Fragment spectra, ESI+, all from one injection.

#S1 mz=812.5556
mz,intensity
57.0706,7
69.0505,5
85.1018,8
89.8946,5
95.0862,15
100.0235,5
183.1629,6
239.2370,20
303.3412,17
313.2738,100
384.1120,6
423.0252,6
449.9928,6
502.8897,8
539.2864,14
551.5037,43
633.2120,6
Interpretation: Lipid: SQDG 16:0_16:0 (C41H78O12S, [M+NH4]+). The spectrum gives chain length, not branching or attachment site. RT = 634 s.
Peak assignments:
- 57.0706 C4H9+
- 85.1018 C6H13+
- 95.0862 C7H11+
- 384.1120 C17H22NO7S+
- 551.5037 C35H67O4+

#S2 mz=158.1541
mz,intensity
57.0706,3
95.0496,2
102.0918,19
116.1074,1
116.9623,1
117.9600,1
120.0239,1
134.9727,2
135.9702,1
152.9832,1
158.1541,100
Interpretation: Likely formula C9H19NO ([M+H]+, ion C9H20NO+). RT = 636 s.
Peak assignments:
- 57.0706 C4H9+
- 102.0918 C5H12NO+ (C4H8 lost)
- 158.1541 precursor
Candidates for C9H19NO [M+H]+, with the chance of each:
- N,N-dibutylformamide, CCCCN(C=O)CCCC 0.10
- N-(2-methylpropyl)pentanamide, CCCCC(=O)NCC(C)C 0.05
- none of these 0.85

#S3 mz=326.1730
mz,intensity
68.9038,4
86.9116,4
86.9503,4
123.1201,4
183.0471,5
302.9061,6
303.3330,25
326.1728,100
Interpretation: Not annotated. RT = 636 s

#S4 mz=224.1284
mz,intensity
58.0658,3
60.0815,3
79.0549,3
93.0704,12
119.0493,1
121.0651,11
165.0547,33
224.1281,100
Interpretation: Composition C12H18NO3+; not identified further. RT = 639 s.
Peak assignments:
- 58.0658 C3H8N+
- 60.0815 C3H10N+
- 79.0549 C6H7+
- 93.0704 C7H9+
- 121.0651 C8H9O+
- 165.0547 C9H9O3+ (C3H9N lost)
- 224.1281 precursor
Candidates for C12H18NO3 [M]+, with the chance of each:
- tyrosine betaine, C[N+](C)(C)C(Cc1ccc(O)cc1)C(=O)O 0.10
- C[N+](C)(C)CC(OC(=O)O)c1ccccc1 (in silico) 0.05
- none of these 0.85

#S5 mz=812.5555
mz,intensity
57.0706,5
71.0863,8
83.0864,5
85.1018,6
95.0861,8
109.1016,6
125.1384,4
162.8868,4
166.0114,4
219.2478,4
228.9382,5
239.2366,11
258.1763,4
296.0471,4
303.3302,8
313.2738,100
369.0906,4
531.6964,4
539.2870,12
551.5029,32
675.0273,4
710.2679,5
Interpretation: Head-group and chain ions give sulfoquinovosyldiacylglycerol: SQDG 16:0_16:0, C41H78O12S, [M+NH4]+. RT = 640 s.
Peak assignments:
- 57.0706 C4H9+
- 71.0863 C5H11+
- 83.0864 C6H11+
- 85.1018 C6H13+
- 95.0861 C7H11+
- 109.1016 C8H13+

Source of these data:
Instrument: Orbitrap QExactive HF
Preparation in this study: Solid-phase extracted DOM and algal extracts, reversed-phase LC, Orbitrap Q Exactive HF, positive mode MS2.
Sample: run type: pooled QC
Data set: DOM Interlab-LCMS 2021 - lab15
Repository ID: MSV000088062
